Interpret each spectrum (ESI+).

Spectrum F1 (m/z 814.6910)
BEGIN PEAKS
91.0540 | 130 C7H7+
93.0697 | 194 C7H9+
95.0853 | 445 C7H11+
105.0698 | 128 C8H9+
107.0855 | 175 C8H11+
109.1011 | 358 C8H13+
119.0856 | 177 C9H11+
121.1013 | 306 C9H13+
123.1169 | 160 C9H15+
133.1012 | 156 C10H13+
135.1170 | 240 C10H15+
149.1325 | 138 C11H17+
161.1327 | 215 C12H17+
163.1482 | 182 C12H19+
183.1745 | 195 C12H23O+
184.0736 | 135
243.2109 | 122 C18H27+
257.2115 | 215 C15H29O3+
261.2217 | 150 C18H29O+
263.2371 | 160 C18H31O+
337.2744 | 144 C21H37O3+
493.4258 | 290 C31H57O4+
517.4255 | 625 C33H57O4+
519.4409 | 1000 C33H59O4+
521.4573 | 566 C33H61O4+
543.4407 | 152 C35H59O4+
569.4581 | 141 C37H61O4+
597.4879 | 684 C39H65O4+
END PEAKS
triacylglycerol; TG 48:5; C51H88O6; [M+NH4]+. Sum composition; the individual chains are not resolved. Elutes at 25.8 min.

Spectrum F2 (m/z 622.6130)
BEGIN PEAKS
119.8452 | 44
149.0024 | 41
236.2369 | 207 C16H30N+
250.2506 | 55
252.2671 | 132
264.2685 | 1000 C18H34N+
282.2785 | 188 C18H36NO+
426.8086 | 52
520.6002 | 42
546.5181 | 47
604.5958 | 62
END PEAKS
Head-group and chain ions give ceramide: Cer 18:1;O2/22:0, C40H79NO3, [M+H]+. Elutes at 24.5 min.

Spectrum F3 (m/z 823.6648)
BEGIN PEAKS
146.9819 | 112 C2H5NaO4P+
600.6082 | 24
618.6194 | 26
640.6011 | 1000
641.6049 | 24
764.5932 | 487 C43H84NNaO6P+ (C3H9N lost)
765.5950 | 14
823.6680 | 43 C46H93N2NaO6P+ precursor
END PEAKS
Likely formula C46H93N2O6P ([M+Na]+, ion C46H93N2NaO6P+). Elutes at 23.7 min.

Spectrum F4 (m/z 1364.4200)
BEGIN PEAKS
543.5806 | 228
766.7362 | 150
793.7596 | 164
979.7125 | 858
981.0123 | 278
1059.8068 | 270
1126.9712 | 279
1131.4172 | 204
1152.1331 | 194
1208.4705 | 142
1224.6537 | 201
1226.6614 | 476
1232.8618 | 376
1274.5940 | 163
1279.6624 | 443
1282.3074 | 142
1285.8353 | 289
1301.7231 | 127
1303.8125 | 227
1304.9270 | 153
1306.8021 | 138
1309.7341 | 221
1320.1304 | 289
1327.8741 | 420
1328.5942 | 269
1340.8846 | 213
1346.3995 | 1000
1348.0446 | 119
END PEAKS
No confident match or formula. Elutes at 25.2 min.

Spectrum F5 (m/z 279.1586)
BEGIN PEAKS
149.0233 | 1000 C8H5O3+ (C8H18O lost)
149.8143 | 12
152.0737 | 12
179.1115 | 12
187.2262 | 14
199.7870 | 13
279.1556 | 18
END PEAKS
Likely formula C16H22O4 ([M+H]+, ion C16H23O4+). Elutes at 25.1 min.
Candidates for C16H22O4 [M+H]+, with the chance of each: Dibutyl phthalate, CCCCOC(=O)c1ccccc1C(=O)OCCCC, p=0.29; Octyl hydrogen phthalate, CCCCCCCCOC(=O)c1ccccc1C(=O)O, p=0.07; Diisobutyl phthalate, CC(C)COC(=O)c1ccccc1C(=O)OCC(C)C, p=0.07; other, p=0.57

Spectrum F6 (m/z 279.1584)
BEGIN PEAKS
127.9823 | 14
137.0945 | 18
144.9984 | 14
149.0234 | 1000 C8H5O3+ (C8H18O lost)
191.2094 | 14
206.9003 | 15
214.1125 | 16
END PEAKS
Likely formula C16H22O4 ([M+H]+, ion C16H23O4+). Elutes at 24.2 min.
Candidates for C16H22O4 [M+H]+, with the chance of each: Dibutyl phthalate, CCCCOC(=O)c1ccccc1C(=O)OCCCC, p=0.30; Diisobutyl phthalate, CC(C)COC(=O)c1ccccc1C(=O)OCC(C)C, p=0.09; Octyl hydrogen phthalate, CCCCCCCCOC(=O)c1ccccc1C(=O)O, p=0.05; other, p=0.56

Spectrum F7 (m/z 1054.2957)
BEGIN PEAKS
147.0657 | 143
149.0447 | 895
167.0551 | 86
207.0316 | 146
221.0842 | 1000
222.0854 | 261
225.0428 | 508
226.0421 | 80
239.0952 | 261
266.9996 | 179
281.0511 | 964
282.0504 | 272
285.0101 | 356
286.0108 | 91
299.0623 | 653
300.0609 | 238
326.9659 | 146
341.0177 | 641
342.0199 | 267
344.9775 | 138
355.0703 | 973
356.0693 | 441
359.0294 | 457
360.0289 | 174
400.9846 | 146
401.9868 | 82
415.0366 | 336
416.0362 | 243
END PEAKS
Unassigned. Elutes at 25.1 min.

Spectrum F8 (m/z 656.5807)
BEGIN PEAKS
95.0854 | 77 C7H11+
97.1012 | 12
109.1012 | 78 C8H13+
123.1170 | 21
165.1637 | 22
183.1745 | 164 C12H23O+
257.2114 | 18
411.3469 | 17
439.3788 | 1000 C27H51O4+
467.4107 | 15
END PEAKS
[M+NH4]+ of TG 36:0, C39H74O6 (rule-based lipid annotation). Sum composition; the individual chains are not resolved. Elutes at 24.3 min.

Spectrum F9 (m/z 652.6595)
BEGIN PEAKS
95.0853 | 26 C7H11+
97.1010 | 11 C7H13+
109.1010 | 17 C8H13+
254.2842 | 16 C17H36N+
266.2845 | 222 C18H36N+
268.3000 | 38 C18H38N+
284.2948 | 426 C18H38NO+
302.3054 | 78 C18H40NO2+
368.3890 | 214 C24H50NO+
616.6400 | 79 C42H82NO+ (2 H2O lost)
634.6498 | 1000 C42H84NO2+ (H2O lost)
END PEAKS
[M+H]+ of Cer 42:0;O2, C42H85NO3; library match, given at the level the spectrum supports. Sum composition; the individual chains are not resolved. Elutes at 25.6 min.

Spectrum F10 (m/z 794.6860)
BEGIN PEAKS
252.2690 | 118 C17H34N+
264.2688 | 1000 C18H34N+
265.2722 | 43
266.2844 | 11
282.2795 | 118 C18H36NO+
368.3893 | 26
444.3328 | 11
602.6239 | 17
614.6241 | 25
616.6403 | 49 C42H82NO+ (C6H10O6 lost)
632.6353 | 34
794.6867 | 14 C48H92NO7+ precursor
END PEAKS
Likely formula C48H93NO8 ([M+H-H2O]+, ion C48H92NO7+). Elutes at 24.4 min.

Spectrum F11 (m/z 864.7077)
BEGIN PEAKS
91.0540 | 111 C7H7+
93.0697 | 115 C7H9+
95.0854 | 319 C7H11+
105.0698 | 102 C8H9+
107.0855 | 111 C8H11+
109.1011 | 254 C8H13+
117.0698 | 79 C9H9+
119.0855 | 114 C9H11+
121.1012 | 145 C9H13+
123.1169 | 134 C9H15+
131.0857 | 114 C10H11+
133.1013 | 133 C10H13+
135.1170 | 93 C10H15+
145.1013 | 92 C11H13+
147.1170 | 80 C11H15+
149.1327 | 63 C11H17+
159.1169 | 72 C12H15+
161.1324 | 98 C12H17+
163.1483 | 66 C12H19+
183.1744 | 147 C12H23O+
201.1643 | 66 C15H21+
257.2115 | 97 C15H29O3+
263.2373 | 113 C18H31O+
317.2092 | 78
337.2743 | 70 C21H37O3+
519.4407 | 1000 C33H59O4+
567.4408 | 263 C37H59O4+
647.5034 | 259 C43H67O4+
END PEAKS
triacylglycerol; TG 52:8; C55H90O6; [M+NH4]+. Elutes at 25.7 min.

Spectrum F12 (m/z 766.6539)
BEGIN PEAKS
236.2378 | 47 C16H30N+
250.2534 | 26
252.2690 | 123 C17H34N+
264.2688 | 1000 C18H34N+
265.2725 | 21
266.2844 | 12
282.2795 | 117 C18H36NO+
340.3578 | 24
574.5928 | 13
586.5939 | 22
588.6085 | 48 C40H78NO+ (C6H10O6 lost)
604.6040 | 29
END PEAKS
Likely formula C46H89NO8 ([M+H-H2O]+, ion C46H88NO7+). Elutes at 23.5 min.

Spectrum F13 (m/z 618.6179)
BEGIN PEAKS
247.2466 | 11
250.2592 | 141
252.2776 | 32
264.2820 | 881
265.1000 | 23
278.2790 | 11
282.2953 | 85
354.3728 | 62 C23H48NO+
588.5820 | 185
599.9744 | 56
600.6093 | 1000 C41H78NO+ (H2O lost)
END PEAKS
Best ion formula, uncertain: C41H80NO2+. Elutes at 24.8 min.

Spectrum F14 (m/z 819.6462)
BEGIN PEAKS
93.0696 | 8 C7H9+
95.0854 | 22 C7H11+
107.0856 | 8 C8H11+
109.1011 | 16 C8H13+
121.1012 | 11 C9H13+
123.1172 | 7 C9H15+
135.1169 | 7 C10H15+
149.1325 | 6 C11H17+
183.1745 | 16 C12H23O+
261.2220 | 5 C18H29O+
263.2371 | 13 C18H31O+
301.2135 | 11 C18H30NaO2+
303.2297 | 8 C18H32NaO2+
517.4255 | 113 C33H57O4+
519.4410 | 130 C33H59O4+
539.4074 | 110
541.4230 | 107
597.4882 | 95
619.4703 | 120 C39H64NaO4+
819.6483 | 1000 C51H88NaO6+ precursor
END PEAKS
Likely formula C51H88O6 ([M+Na]+, ion C51H88NaO6+). Elutes at 25.6 min.

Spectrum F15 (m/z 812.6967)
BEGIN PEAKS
90.9853 | 10
121.1012 | 10
184.0736 | 163
185.0759 | 11
252.2684 | 87 C17H34N+
263.7542 | 12
264.2687 | 1000 C18H34N+
276.9675 | 11
282.2794 | 140 C18H36NO+
364.2904 | 10
368.3878 | 15
428.9164 | 14
465.5072 | 13
494.2005 | 10
602.6337 | 17
614.6290 | 25
632.6335 | 58 C42H82NO2+ (C6H12O6 lost)
706.3536 | 12
726.8023 | 11
END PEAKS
Level 3: HexCer 18:1;O2/24:0 | C48H93NO8 | [M+H]+. Elutes at 24.4 min.

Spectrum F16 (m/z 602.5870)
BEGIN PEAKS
236.2376 | 38
250.2531 | 123 C17H32N+
262.2531 | 1000 C18H32N+
264.2688 | 38
280.2636 | 189 C18H34NO+
340.3577 | 24
584.5784 | 15
END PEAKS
Ion formula C40H76NO2+; adduct and structure open. Elutes at 23.7 min.

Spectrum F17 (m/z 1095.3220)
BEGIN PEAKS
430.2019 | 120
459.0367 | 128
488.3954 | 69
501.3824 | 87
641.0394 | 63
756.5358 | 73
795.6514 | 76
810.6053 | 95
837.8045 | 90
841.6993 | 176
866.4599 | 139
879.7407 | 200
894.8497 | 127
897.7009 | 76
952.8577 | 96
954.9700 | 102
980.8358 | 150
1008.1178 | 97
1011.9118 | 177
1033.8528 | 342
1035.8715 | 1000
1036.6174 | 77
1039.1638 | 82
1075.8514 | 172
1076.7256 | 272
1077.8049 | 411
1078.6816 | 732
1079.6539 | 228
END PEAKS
Unassigned. Elutes at 25.2 min.

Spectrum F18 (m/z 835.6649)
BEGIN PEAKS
146.9820 | 103 C2H5NaO4P+
612.6091 | 26
630.6202 | 23
652.6017 | 1000
653.6095 | 49
776.5947 | 420 C44H84NNaO6P+ (C3H9N lost)
777.5997 | 23
835.6689 | 42 C47H93N2NaO6P+ precursor
END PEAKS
Lipid SM 42:2;O2 (C47H93N2O6P, [M+Na]+); chains and positions are not fixed. Elutes at 23.1 min.

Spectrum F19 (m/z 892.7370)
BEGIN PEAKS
91.0539 | 230 C7H7+
93.0696 | 344 C7H9+
95.0853 | 427 C7H11+
105.0698 | 169 C8H9+
107.0854 | 301 C8H11+
109.1011 | 268 C8H13+
119.0856 | 216 C9H11+
121.1012 | 397 C9H13+
123.1169 | 151 C9H15+
131.0856 | 130 C10H11+
133.1013 | 247 C10H13+
135.1170 | 294 C10H15+
145.1013 | 120 C11H13+
147.1167 | 184 C11H15+
149.1326 | 167 C11H17+
159.1168 | 113 C12H15+
161.1325 | 275 C12H17+
163.1482 | 229 C12H19+
173.1327 | 131 C13H17+
175.1482 | 145 C13H19+
243.2106 | 155 C18H27+
261.2215 | 258 C18H29O+
263.2369 | 185 C18H31O+
335.2580 | 144 C21H35O3+
337.2742 | 239 C21H37O3+
595.4733 | 520 C39H63O4+
597.4880 | 1000 C39H65O4+
599.5039 | 268 C39H67O4+
END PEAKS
[M+NH4]+ of TG 54:8, C57H94O6 (rule-based lipid annotation). Elutes at 26.0 min.

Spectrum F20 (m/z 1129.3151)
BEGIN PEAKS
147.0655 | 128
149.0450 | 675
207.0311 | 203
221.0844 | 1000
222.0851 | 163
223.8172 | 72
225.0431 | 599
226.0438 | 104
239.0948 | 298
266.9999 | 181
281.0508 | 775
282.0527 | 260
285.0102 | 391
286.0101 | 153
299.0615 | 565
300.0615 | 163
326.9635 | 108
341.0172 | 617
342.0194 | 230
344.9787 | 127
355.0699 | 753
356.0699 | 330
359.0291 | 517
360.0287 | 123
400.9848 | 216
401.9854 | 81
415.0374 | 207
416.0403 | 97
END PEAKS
No annotation. Elutes at 25.5 min.

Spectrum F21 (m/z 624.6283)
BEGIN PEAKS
95.0854 | 28 C7H11+
97.1011 | 13 C7H13+
109.1013 | 22 C8H13+
123.1170 | 13 C9H15+
238.2534 | 64 C16H32N+
254.2840 | 17 C17H36N+
256.2638 | 130 C16H34NO+
266.2848 | 180 C18H36N+
268.3007 | 16 C18H38N+
274.2750 | 24 C16H36NO2+
284.2951 | 326 C18H38NO+
302.3057 | 60 C18H40NO2+
340.3580 | 174 C22H46NO+
368.3894 | 68 C24H50NO+
588.6088 | 75 C40H78NO+ (2 H2O lost)
606.6191 | 1000 C40H80NO2+ (H2O lost)
END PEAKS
Lipid Cer 40:0;O2 (C40H81NO3, [M+H]+), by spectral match. Only the total of carbons and double bonds is known. Elutes at 24.8 min.

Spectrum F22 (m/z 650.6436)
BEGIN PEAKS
101.8848 | 39
159.9935 | 47
202.1140 | 34
252.2659 | 74
264.2689 | 1000 C18H34N+
265.7510 | 40
282.2794 | 257 C18H36NO+
284.2857 | 36
293.1565 | 43
294.9211 | 43
300.2885 | 68 C18H38NO2+
377.4124 | 40
383.3448 | 43
482.0313 | 44
483.3614 | 38
547.0376 | 39
619.8813 | 47
632.6382 | 95
650.6456 | 137 C42H84NO3+ precursor
END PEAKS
Level 3: Cer 18:1;O2/24:0 | C42H83NO3 | [M+H]+. Double-bond positions are not determined. Elutes at 25.2 min.

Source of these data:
Source: Homo sapiens
MS platform: LTQ Velos ETD
Sample metadata: clinical group: undiagnosed disease network participant (proband or relative); method: LC-MS/MS lipidomics, positive mode; material: blood plasma
Title: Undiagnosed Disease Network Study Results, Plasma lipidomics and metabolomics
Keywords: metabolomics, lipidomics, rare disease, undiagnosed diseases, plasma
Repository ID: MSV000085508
